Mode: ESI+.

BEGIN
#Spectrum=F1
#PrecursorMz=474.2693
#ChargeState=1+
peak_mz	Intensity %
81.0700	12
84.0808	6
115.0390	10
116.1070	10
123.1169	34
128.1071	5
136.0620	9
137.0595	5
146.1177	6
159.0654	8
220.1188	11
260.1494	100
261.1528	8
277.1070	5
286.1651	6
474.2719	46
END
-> C23H40NO9+; most likely C23H39NO9 as [M+H]+. No structure assigned. Class: Carboxylic acids and derivatives. RT = 3.7 min.
Peak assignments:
  474.2719: C23H40NO9+ (precursor)
  286.1651: C14H24NO5+
  260.1494: C12H22NO5+
  220.1188: C9H18NO5+
  159.0654: C7H11O4+
  146.1177: C7H16NO2+
  137.0595: C8H9O2+
  128.1071: C7H14NO+
  123.1169: C9H15+
  116.1070: C6H14NO+
  115.0390: C5H7O3+
  84.0808: C5H10N+
  81.0700: C6H9+
Possible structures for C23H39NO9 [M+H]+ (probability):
  COC(=O)CCC(=O)OCCOCCN1C(C)(C)CC(OC(=O)CCC(=O)OC)CC1(C)C (in silico) (0.22)
  none of these (0.78)

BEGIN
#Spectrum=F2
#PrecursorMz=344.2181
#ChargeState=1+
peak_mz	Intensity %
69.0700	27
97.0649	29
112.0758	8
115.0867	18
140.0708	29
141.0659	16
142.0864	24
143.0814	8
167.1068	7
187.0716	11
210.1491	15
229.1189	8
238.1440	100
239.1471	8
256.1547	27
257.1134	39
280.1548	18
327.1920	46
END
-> C16H30N3O5+; most likely C16H26N2O5 as [M+NH4]+. No structure assigned. RT = 3.8 min.
Peak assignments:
  327.1920: C16H27N2O5+ (NH3 lost)
  280.1548: C15H22NO4+ (CH8N2O lost)
  257.1134: C11H17N2O5+ (C5H13N lost)
  256.1547: C13H22NO4+ (C3H8N2O lost)
  238.1440: C13H20NO3+
  229.1189: C10H17N2O4+
  210.1491: C12H20NO2+
  187.0716: C7H11N2O4+
  167.1068: C10H15O2+
  143.0814: C6H11N2O2+
  142.0864: C7H12NO2+
  141.0659: C6H9N2O2+
  140.0708: C7H10NO2+
  115.0867: C5H11N2O+
  112.0758: C6H10NO+
  97.0649: C6H9O+
  69.0700: C5H9+

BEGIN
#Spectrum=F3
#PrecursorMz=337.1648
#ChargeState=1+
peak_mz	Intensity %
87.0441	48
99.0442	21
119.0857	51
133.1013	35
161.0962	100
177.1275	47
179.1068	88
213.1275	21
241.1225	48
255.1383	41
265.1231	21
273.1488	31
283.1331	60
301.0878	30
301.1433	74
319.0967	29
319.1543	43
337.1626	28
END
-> C18H25O6+; most likely C18H24O6 as [M+H]+. No structure assigned. RT = 3.6 min.
Peak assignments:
  337.1626: C18H25O6+ (precursor)
  319.1543: C18H23O5+ (H2O lost)
  301.1433: C18H21O4+ (2 H2O lost)
  283.1331: C18H19O3+ (3 H2O lost)
  273.1488: C17H21O3+ (CH2O2 + H2O lost)
  265.1231: C18H17O2+ (H8O4 lost)
  255.1383: C17H19O2+ (CH6O4 lost)
  241.1225: C16H17O2+ (C2H8O4 lost)
  213.1275: C15H17O+
  179.1068: C11H15O2+
  177.1275: C12H17O+
  161.0962: C11H13O+
  133.1013: C10H13+
  119.0857: C9H11+
  99.0442: C5H7O2+
  87.0441: C4H7O2+

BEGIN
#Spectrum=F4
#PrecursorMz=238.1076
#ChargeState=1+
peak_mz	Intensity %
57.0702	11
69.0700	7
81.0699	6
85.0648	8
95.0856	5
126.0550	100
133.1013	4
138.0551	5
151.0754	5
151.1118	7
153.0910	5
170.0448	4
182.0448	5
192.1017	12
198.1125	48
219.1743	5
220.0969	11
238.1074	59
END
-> C12H16NO4+; most likely C12H15NO4 as [M+H]+. No structure assigned. RT = 3.6 min.
Peak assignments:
  238.1074: C12H16NO4+ (precursor)
  220.0969: C12H14NO3+ (H2O lost)
  192.1017: C11H14NO2+ (CH2O2 lost)
  182.0448: C8H8NO4+ (C4H8 lost)
  170.0448: C7H8NO4+ (C5H8 lost)
  153.0910: C9H13O2+ (C3H3NO2 lost)
  151.1118: C10H15O+ (C2HNO3 lost)
  151.0754: C9H11O2+ (C3H5NO2 lost)
  138.0551: C7H8NO2+
  133.1013: C10H13+
  126.0550: C6H8NO2+
  95.0856: C7H11+
  85.0648: C5H9O+
  81.0699: C6H9+
  69.0700: C5H9+
  57.0702: C4H9+
Possible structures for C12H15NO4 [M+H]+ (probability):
  CC1=CC(=O)C2(OC2C(=O)CC(C)C)C(=O)N1 (0.41)
  Fruit rot toxin A, CCC(C)C(=O)C1OC12C(=O)C=C(C)N=C2O (0.14)
  Isoflavipucine, Cc1cc2c(c(O)n1)OC(C(=O)CC(C)C)O2 (0.08)
  none of these (0.37)

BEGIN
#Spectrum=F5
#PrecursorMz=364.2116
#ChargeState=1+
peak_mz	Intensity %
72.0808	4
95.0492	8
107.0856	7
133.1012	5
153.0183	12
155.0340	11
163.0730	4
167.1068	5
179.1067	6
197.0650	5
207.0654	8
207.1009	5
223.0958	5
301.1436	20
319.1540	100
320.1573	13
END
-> Composition C20H30NO5+; not identified further. RT = 3.6 min.
Peak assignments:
  319.1540: C18H23O5+ (C2H7N lost)
  301.1436: C18H21O4+ (C2H9NO lost)
  223.0958: C12H15O4+
  207.1009: C12H15O3+
  207.0654: C11H11O4+
  179.1067: C11H15O2+
  167.1068: C10H15O2+
  155.0340: C7H7O4+
  153.0183: C7H5O4+
  133.1012: C10H13+
  107.0856: C8H11+
  95.0492: C6H7O+

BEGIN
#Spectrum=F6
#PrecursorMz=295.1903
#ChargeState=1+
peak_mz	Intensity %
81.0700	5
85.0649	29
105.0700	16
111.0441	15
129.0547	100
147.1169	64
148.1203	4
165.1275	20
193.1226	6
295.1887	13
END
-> C17H27O4+; most likely C17H26O4 as [M+H]+. No structure assigned. RT = 3.8 min.
Peak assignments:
  295.1887: C17H27O4+ (precursor)
  193.1226: C12H17O2+
  165.1275: C11H17O+
  147.1169: C11H15+
  129.0547: C6H9O3+
  111.0441: C6H7O2+
  105.0700: C8H9+
  85.0649: C5H9O+
  81.0700: C6H9+

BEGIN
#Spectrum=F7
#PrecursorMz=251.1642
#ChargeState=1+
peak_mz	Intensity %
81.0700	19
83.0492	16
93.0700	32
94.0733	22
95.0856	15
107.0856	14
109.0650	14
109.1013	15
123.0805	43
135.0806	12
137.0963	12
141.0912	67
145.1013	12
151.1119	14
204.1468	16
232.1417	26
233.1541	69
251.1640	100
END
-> Composition C15H23O3+; not identified further. RT = 3.8 min.
Peak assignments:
  251.1640: C15H23O3+ (precursor)
  233.1541: C15H21O2+ (H2O lost)
  151.1119: C10H15O+
  145.1013: C11H13+
  141.0912: C8H13O2+
  137.0963: C9H13O+
  135.0806: C9H11O+
  123.0805: C8H11O+
  109.1013: C8H13+
  109.0650: C7H9O+
  107.0856: C8H11+
  95.0856: C7H11+
  93.0700: C7H9+
  83.0492: C5H7O+
  81.0700: C6H9+

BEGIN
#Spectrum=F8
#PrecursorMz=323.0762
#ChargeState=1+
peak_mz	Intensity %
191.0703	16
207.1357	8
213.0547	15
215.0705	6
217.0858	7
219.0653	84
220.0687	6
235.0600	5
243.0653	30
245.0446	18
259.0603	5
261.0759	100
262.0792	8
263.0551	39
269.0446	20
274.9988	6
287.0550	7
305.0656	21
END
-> C15H15O8+; most likely C15H14O8 as [M+H]+. No structure assigned. RT = 3.5 min.
Peak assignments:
  305.0656: C15H13O7+ (H2O lost)
  287.0550: C15H11O6+ (2 H2O lost)
  269.0446: C15H9O5+ (3 H2O lost)
  263.0551: C13H11O6+ (C2H4O2 lost)
  261.0759: C14H13O5+ (CH2O3 lost)
  259.0603: C14H11O5+ (CH2O2 + H2O lost)
  245.0446: C13H9O5+ (C2H6O3 lost)
  243.0653: C14H11O4+ (CH4O4 lost)
  235.0600: C12H11O5+ (C3H4O3 lost)
  219.0653: C12H11O4+
  217.0858: C13H13O3+
  215.0705: C13H11O3+
  213.0547: C13H9O3+
  191.0703: C11H11O3+
Possible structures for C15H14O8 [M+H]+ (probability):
  COc1cc(O)c(C(=O)O)c(C2=CC(=O)OC2(C)CC(=O)O)c1 (0.32)
  COc1cc(O)c2c(c1)C1(CC(=O)O)OC(=O)CC1(C)OC2=O (0.08)
  COc1cc(O)c2c(c1)C(=CC(=O)O)C(C)(CC(=O)O)OC2=O (0.06)
  none of these (0.54)

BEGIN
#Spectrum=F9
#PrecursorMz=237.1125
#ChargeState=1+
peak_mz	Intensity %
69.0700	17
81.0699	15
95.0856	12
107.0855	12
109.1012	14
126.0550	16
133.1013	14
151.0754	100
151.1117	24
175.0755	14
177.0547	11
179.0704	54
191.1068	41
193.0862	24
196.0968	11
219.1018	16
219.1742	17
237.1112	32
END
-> C13H17O4+; most likely C13H16O4 as [M+H]+. No structure assigned. RT = 3.6 min.
Peak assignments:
  237.1112: C13H17O4+ (precursor)
  219.1018: C13H15O3+ (H2O lost)
  193.0862: C11H13O3+ (C2H4O lost)
  191.1068: C12H15O2+ (CH2O2 lost)
  179.0704: C10H11O3+ (C3H6O lost)
  177.0547: C10H9O3+ (C3H8O lost)
  175.0755: C11H11O2+ (C2H6O2 lost)
  151.1117: C10H15O+ (C3H2O3 lost)
  151.0754: C9H11O2+ (C4H6O2 lost)
  133.1013: C10H13+
  109.1012: C8H13+
  107.0855: C8H11+
  95.0856: C7H11+
  81.0699: C6H9+
  69.0700: C5H9+

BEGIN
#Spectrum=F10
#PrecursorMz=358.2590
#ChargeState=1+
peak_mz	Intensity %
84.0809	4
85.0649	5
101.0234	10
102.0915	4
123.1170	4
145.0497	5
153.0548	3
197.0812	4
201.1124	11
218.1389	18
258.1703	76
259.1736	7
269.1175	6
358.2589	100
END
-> C19H36NO5+; most likely C19H35NO5 as [M+H]+. No structure assigned. RT = 3.7 min.
Peak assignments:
  358.2589: C19H36NO5+ (precursor)
  258.1703: C13H24NO4+
  218.1389: C10H20NO4+
  201.1124: C10H17O4+
  153.0548: C8H9O3+
  145.0497: C6H9O4+
  123.1170: C9H15+
  102.0915: C5H12NO+
  101.0234: C4H5O3+
  85.0649: C5H9O+
  84.0809: C5H10N+
Possible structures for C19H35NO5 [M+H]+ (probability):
  CCCCOC(=O)CCC(=O)OCCN1C(C)(C)CC(O)CC1(C)C (in silico) (0.20)
  CC(C)COC(=O)CCC(=O)OCCN1C(C)(C)CC(O)CC1(C)C (in silico) (0.03)
  none of these (0.77)

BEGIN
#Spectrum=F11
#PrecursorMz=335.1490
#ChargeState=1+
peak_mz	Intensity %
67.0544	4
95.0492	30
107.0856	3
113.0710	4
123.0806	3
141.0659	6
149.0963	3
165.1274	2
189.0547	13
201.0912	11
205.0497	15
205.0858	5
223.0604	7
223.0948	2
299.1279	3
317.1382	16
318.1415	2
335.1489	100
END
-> C18H23O6+; most likely C18H22O6 as [M+H]+. No structure assigned. RT = 3.7 min.
Peak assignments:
  335.1489: C18H23O6+ (precursor)
  317.1382: C18H21O5+ (H2O lost)
  299.1279: C18H19O4+ (2 H2O lost)
  223.0604: C11H11O5+
  205.0858: C12H13O3+
  205.0497: C11H9O4+
  201.0912: C13H13O2+
  189.0547: C11H9O3+
  165.1274: C11H17O+
  149.0963: C10H13O+
  123.0806: C8H11O+
  107.0856: C8H11+
  95.0492: C6H7O+
  67.0544: C5H7+

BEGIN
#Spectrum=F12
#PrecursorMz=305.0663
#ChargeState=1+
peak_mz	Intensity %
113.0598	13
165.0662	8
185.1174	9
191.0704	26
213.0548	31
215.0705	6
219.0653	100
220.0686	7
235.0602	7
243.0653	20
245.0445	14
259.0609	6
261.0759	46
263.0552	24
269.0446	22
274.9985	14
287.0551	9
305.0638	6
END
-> Composition C15H13O7+; not identified further. RT = 3.6 min.
Peak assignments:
  305.0638: C15H13O7+ (precursor)
  287.0551: C15H11O6+ (H2O lost)
  269.0446: C15H9O5+ (2 H2O lost)
  263.0552: C13H11O6+ (C2H2O lost)
  261.0759: C14H13O5+ (CO2 lost)
  259.0609: C14H11O5+ (CH2O2 lost)
  245.0445: C13H9O5+ (C2H4O2 lost)
  243.0653: C14H11O4+ (CH2O3 lost)
  235.0602: C12H11O5+ (C3H2O2 lost)
  219.0653: C12H11O4+ (C3H2O3 lost)
  215.0705: C13H11O3+ (C2H2O4 lost)
  213.0548: C13H9O3+ (C2H4O4 lost)
  191.0704: C11H11O3+

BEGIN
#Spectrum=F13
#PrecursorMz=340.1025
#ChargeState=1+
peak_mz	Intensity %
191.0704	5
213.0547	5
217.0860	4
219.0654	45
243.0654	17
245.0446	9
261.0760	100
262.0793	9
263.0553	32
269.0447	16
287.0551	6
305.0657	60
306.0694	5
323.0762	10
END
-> Composition C15H18NO8+; not identified further. RT = 3.6 min.
Peak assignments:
  323.0762: C15H15O8+ (NH3 lost)
  305.0657: C15H13O7+ (H2O + NH3 lost)
  287.0551: C15H11O6+ (2 H2O + NH3 lost)
  269.0447: C15H9O5+ (H9NO3 lost)
  263.0553: C13H11O6+ (C2H7NO2 lost)
  261.0760: C14H13O5+ (CH5NO3 lost)
  245.0446: C13H9O5+ (C2H9NO3 lost)
  243.0654: C14H11O4+ (CH7NO4 lost)
  219.0654: C12H11O4+
  217.0860: C13H13O3+
  213.0547: C13H9O3+
  191.0704: C11H11O3+

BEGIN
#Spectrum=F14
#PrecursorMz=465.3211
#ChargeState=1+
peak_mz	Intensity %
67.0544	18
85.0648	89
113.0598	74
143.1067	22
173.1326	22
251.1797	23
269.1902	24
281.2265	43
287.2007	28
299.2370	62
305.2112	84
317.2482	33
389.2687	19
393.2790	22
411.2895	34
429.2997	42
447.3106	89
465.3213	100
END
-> Composition C27H45O6+; not identified further. Class: Steroids and steroid derivatives. RT = 3.7 min.
Peak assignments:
  465.3213: C27H45O6+ (precursor)
  447.3106: C27H43O5+ (H2O lost)
  429.2997: C27H41O4+ (2 H2O lost)
  411.2895: C27H39O3+ (3 H2O lost)
  393.2790: C27H37O2+ (H8O4 lost)
  389.2687: C24H37O4+ (C3H8O2 lost)
  317.2482: C21H33O2+
  305.2112: C19H29O3+
  299.2370: C21H31O+
  287.2007: C19H27O2+
  251.1797: C19H23+
  173.1326: C13H17+
  143.1067: C8H15O2+
  113.0598: C6H9O2+
  85.0648: C5H9O+
  67.0544: C5H7+

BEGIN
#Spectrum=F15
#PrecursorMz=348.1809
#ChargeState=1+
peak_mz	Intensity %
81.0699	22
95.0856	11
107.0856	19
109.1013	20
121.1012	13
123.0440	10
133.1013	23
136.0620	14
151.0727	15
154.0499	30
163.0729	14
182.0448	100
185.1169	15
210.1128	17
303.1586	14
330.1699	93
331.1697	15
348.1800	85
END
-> C19H26NO5+; most likely C19H25NO5 as [M+H]+. No structure assigned. RT = 3.7 min.
Peak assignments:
  348.1800: C19H26NO5+ (precursor)
  330.1699: C19H24NO4+ (H2O lost)
  303.1586: C18H23O4+ (CH3NO lost)
  210.1128: C11H16NO3+
  185.1169: C10H17O3+
  182.0448: C8H8NO4+
  154.0499: C7H8NO3+
  133.1013: C10H13+
  123.0440: C7H7O2+
  109.1013: C8H13+
  107.0856: C8H11+
  95.0856: C7H11+
  81.0699: C6H9+

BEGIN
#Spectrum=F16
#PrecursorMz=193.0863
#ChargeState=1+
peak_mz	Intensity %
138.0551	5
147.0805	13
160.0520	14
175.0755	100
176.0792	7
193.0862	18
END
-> Composition C11H13O3+; not identified further. RT = 3.8 min.
Peak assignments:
  193.0862: C11H13O3+ (precursor)
  175.0755: C11H11O2+ (H2O lost)
  160.0520: C10H8O2+•
  147.0805: C10H11O+ (CH2O2 lost)

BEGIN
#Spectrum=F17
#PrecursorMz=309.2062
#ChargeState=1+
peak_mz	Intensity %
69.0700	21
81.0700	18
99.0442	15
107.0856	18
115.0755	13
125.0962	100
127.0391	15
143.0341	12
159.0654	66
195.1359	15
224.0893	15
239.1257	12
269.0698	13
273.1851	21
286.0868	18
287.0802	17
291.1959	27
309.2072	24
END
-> Composition C18H29O4+; not identified further. RT = 3.8 min.
Peak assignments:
  309.2072: C18H29O4+ (precursor)
  291.1959: C18H27O3+ (H2O lost)
  273.1851: C18H25O2+ (2 H2O lost)
  159.0654: C7H11O4+
  143.0341: C6H7O4+
  127.0391: C6H7O3+
  125.0962: C8H13O+
  115.0755: C6H11O2+
  107.0856: C8H11+
  99.0442: C5H7O2+
  81.0700: C6H9+
  69.0700: C5H9+

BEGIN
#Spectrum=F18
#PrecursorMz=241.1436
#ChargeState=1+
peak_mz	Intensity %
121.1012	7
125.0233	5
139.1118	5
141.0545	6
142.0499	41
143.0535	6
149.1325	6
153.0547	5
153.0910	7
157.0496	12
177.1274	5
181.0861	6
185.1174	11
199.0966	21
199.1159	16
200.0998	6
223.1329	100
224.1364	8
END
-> C13H21O4+; most likely C13H20O4 as [M+H]+. No structure assigned. RT = 3.7 min.
Peak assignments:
  223.1329: C13H19O3+ (H2O lost)
  199.0966: C10H15O4+ (C3H6 lost)
  185.1174: C10H17O3+ (C3H4O lost)
  181.0861: C10H13O3+ (C3H8O lost)
  177.1274: C12H17O+ (CH2O2 + H2O lost)
  157.0496: C7H9O4+ (C6H12 lost)
  153.0910: C9H13O2+ (C4H8O2 lost)
  153.0547: C8H9O3+ (C5H12O lost)
  149.1325: C11H17+ (C2H4O4 lost)
  141.0545: C7H9O3+
  139.1118: C9H15O+
  125.0233: C6H5O3+

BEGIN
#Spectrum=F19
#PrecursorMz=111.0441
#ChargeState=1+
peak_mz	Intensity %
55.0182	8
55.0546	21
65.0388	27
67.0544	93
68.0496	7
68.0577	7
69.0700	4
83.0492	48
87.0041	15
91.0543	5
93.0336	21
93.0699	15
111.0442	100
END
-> Composition C6H7O2+; not identified further. RT = 3.7 min.
Peak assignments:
  111.0442: C6H7O2+ (precursor)
  93.0336: C6H5O+ (H2O lost)
  83.0492: C5H7O+ (CO lost)
  67.0544: C5H7+ (CO2 lost)
  65.0388: C5H5+ (CH2O2 lost)
  55.0546: C4H7+ (C2O2 lost)
  55.0182: C3H3O+ (C3H4O lost)

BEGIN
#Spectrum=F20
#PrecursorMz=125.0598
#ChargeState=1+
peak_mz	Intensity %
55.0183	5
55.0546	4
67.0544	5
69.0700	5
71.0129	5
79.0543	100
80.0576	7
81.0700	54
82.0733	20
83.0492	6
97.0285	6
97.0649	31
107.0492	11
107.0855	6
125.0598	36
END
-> Composition C7H9O2+; not identified further. RT = 3.8 min.
Peak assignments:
  125.0598: C7H9O2+ (precursor)
  107.0492: C7H7O+ (H2O lost)
  97.0649: C6H9O+ (CO lost)
  97.0285: C5H5O2+ (C2H4 lost)
  83.0492: C5H7O+ (C2H2O lost)
  81.0700: C6H9+ (CO2 lost)
  79.0543: C6H7+ (CH2O2 lost)
  71.0129: C3H3O2+ (C4H6 lost)
  69.0700: C5H9+ (C2O2 lost)
  67.0544: C5H7+ (C2H2O2 lost)
  55.0546: C4H7+ (C3H2O2 lost)
  55.0183: C3H3O+ (C4H6O lost)

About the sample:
Source: Alternaria
Acquired on: Q Exactive
Run details: extract: ethyl acetate; time: 3 weeks; material: fungal culture extract; method: C18 reverse phase, positive ESI, Q Exactive
Data set: Chemical and Genetic Fungal Diversity
Accession: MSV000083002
